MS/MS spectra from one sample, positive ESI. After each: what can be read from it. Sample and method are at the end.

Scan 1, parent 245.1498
(55.0550;6) C4H7+,
(70.0658;15) C4H8N+,
(72.0813;5) C4H10N+,
(84.0813;29) C5H10N+,
(86.0969;9) C5H12N+,
(100.0761;38) C5H10NO+,
(101.0601;21) C5H9O2+,
(116.0711;5) C5H10NO2+,
(118.0866;20) C5H12NO2+,
(130.0859;5) C6H12NO2+,
(198.1248;6),
(200.1280;18) C10H18NO3+ (CH3NO lost),
(228.1227;5) C11H18NO4+ (NH3 lost),
(245.1496;100) C11H21N2O4+ (precursor)
-> Composition C11H21N2O4+; not identified further. Class: Carboxylic acids and derivatives. Confidence 1.00. Elutes at 0.5 min.

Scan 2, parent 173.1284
(70.0658;8) C4H8N+,
(72.0450;6) C3H6NO+,
(72.0815;20) C4H10N+,
(84.0813;19) C5H10N+ (C3H7NO2 lost),
(86.0970;14) C5H12N+ (C3H5NO2 lost),
(87.0444;7) C4H7O2+ (C4H10N2 lost),
(113.1077;5) C6H13N2+ (C2H4O2 lost),
(114.0916;100) C6H12NO+ (C2H5NO lost),
(116.0710;6) C5H10NO2+ (C3H7N lost),
(128.0704;4) C6H10NO2+ (C2H7N lost),
(128.1071;5) C7H14NO+ (CH3NO lost),
(131.1180;52) C6H15N2O+ (C2H2O lost),
(156.1383;4),
(173.1280;10) C8H17N2O2+ (precursor)
-> Ion C8H17N2O2+, likely [M+H]+ of C8H16N2O2; structure open. Class: Carboxylic acids and derivatives. Confidence 0.95. Elutes at 0.5 min.
Ranked candidates for C8H16N2O2 [M+H]+: N-(4-acetamidobutyl)acetamide, CC(=O)NCCCCNC(C)=O (0.30); N-(5-formamidopentyl)acetamide, CC(=O)NCCCCCNC=O (in silico) (0.03); not listed (0.67)

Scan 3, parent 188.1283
(70.0659;16) C4H8N+,
(72.0814;17) C4H10N+,
(84.0813;45) C5H10N+,
(86.0606;12) C4H8NO+,
(86.0970;15) C5H12N+,
(100.0760;12) C5H10NO+ (C4H8O2 lost),
(109.1014;8),
(126.0916;19) C7H12NO+ (C2H6O2 lost),
(128.0707;23) C6H10NO2+ (C3H8O lost),
(142.0860;20) C7H12NO2+ (C2H6O lost),
(142.1227;100) C8H16NO+ (CH2O2 lost),
(146.0601;14),
(170.0811;10),
(188.1284;20) C9H18NO3+ (precursor)
-> Level 3: related to the [M+H]+ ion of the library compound, CCC=CC(=O)NC(C(=O)O)C(C)C, with -C (-12.0000 Da). So [M+H]+ of C9H17NO3. Treat the relationship as a lead only. Elutes at 0.5 min.

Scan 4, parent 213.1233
(70.0658;33) C4H8N+,
(72.0813;17) C4H10N+,
(84.0813;40) C5H10N+,
(86.0969;33) C5H12N+,
(101.0603;15) C5H9O2+,
(112.0396;20) C5H6NO2+,
(121.0760;11) C7H9N2+ (C3H8O3 lost),
(126.0915;11) C7H12NO+ (C3H5NO2 lost),
(133.0759;14) C8H9N2+ (C2H8O3 lost),
(139.0867;13) C7H11N2O+ (C3H6O2 lost),
(159.0906;12),
(177.1022;53) C10H13N2O+ (2 H2O lost),
(195.1128;87) C10H15N2O2+ (H2O lost),
(213.1231;100) C10H17N2O3+ (precursor)
-> Composition C10H17N2O3+; not identified further. Confidence 0.97. Elutes at 0.5 min.

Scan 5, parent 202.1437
(70.0658;10) C4H8N+,
(72.0814;7) C4H10N+,
(84.0812;19) C5H10N+,
(86.0969;28) C5H12N+,
(100.0760;6) C5H10NO+,
(128.0708;5) C6H10NO2+ (C4H10O lost),
(132.1022;12) C6H14NO2+ (C4H6O lost),
(142.1225;8) C8H16NO+ (C2H4O2 lost),
(146.0811;64) C6H12NO3+ (C4H8 lost),
(156.1017;7) C8H14NO2+ (C2H6O lost),
(156.1383;14) C9H18NO+ (CH2O2 lost),
(184.0975;5),
(184.1325;11),
(202.1438;100) C10H20NO3+ (precursor)
-> Composition C10H20NO3+; not identified further. Confidence 1.00. Elutes at 0.5 min.

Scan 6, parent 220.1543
(60.0451;11) C2H6NO+,
(84.0814;12) C5H10N+,
(86.0970;10) C5H12N+,
(90.0555;43) C3H8NO2+,
(116.0344;8) C4H6NO3+,
(124.0756;6) C7H10NO+ (C3H12O3 lost),
(132.1019;9) C6H14NO2+ (C4H8O2 lost),
(146.0811;40) C6H12NO3+ (C4H10O lost),
(173.1288;6),
(175.0862;6),
(184.0968;10),
(202.1075;13),
(202.1437;100) C10H20NO3+ (H2O lost),
(220.1545;14) C10H22NO4+ (precursor)
-> Ion C10H22NO4+, likely [M+H]+ of C10H21NO4; structure open. Confidence 0.95. Elutes at 0.5 min.

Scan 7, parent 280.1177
(56.0503;20) C3H6N+,
(70.0657;26) C4H8N+,
(72.0815;23) C4H10N+,
(84.0449;30) C4H6NO+,
(84.0814;100) C5H10N+,
(104.0533;33),
(120.0810;50) C8H10N+,
(132.0809;24) C9H10N+,
(133.0320;35),
(150.0582;45),
(176.0704;27) C10H10NO2+,
(234.1125;58) C13H16NO3+ (CH2O2 lost),
(262.1072;47) C14H16NO4+ (H2O lost),
(280.1172;45) C14H18NO5+ (precursor)
-> Composition C14H18NO5+; not identified further. Class: Carboxylic acids and derivatives. Confidence 0.99. Elutes at 0.5 min.

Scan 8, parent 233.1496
(56.0503;10) C3H6N+,
(58.0659;4),
(70.0658;5) C4H8N+,
(74.0607;100) C3H8NO+,
(84.0449;3),
(84.0814;9) C5H10N+,
(86.0970;28) C5H12N+,
(101.0714;6) C4H9N2O+,
(132.0115;2),
(132.1020;33) C6H14NO2+,
(169.1335;3),
(187.1441;28) C9H19N2O2+ (CH2O2 lost),
(215.1384;4),
(233.1499;12) C10H21N2O4+ (precursor)
-> Composition C10H21N2O4+; not identified further. Class: Carboxylic acids and derivatives. Confidence 1.00. Elutes at 0.5 min.

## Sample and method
Organism: Rattus norvegicus
Acquired on: Q Exactive
Preparation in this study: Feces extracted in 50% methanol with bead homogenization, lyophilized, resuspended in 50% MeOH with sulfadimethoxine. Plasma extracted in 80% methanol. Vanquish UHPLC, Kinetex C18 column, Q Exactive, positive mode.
Sample metadata: latitude and longitude as deposited: 42.06 N, 87.67 W; extract: methanol-water methanol-water (1:1); time: time point 1; strain: Sprague Dawley; treatment: control diet; material: feces; method: C18 reverse phase, positive mode, Q Exactive
Project: ONR Primary - Stool and Plasma
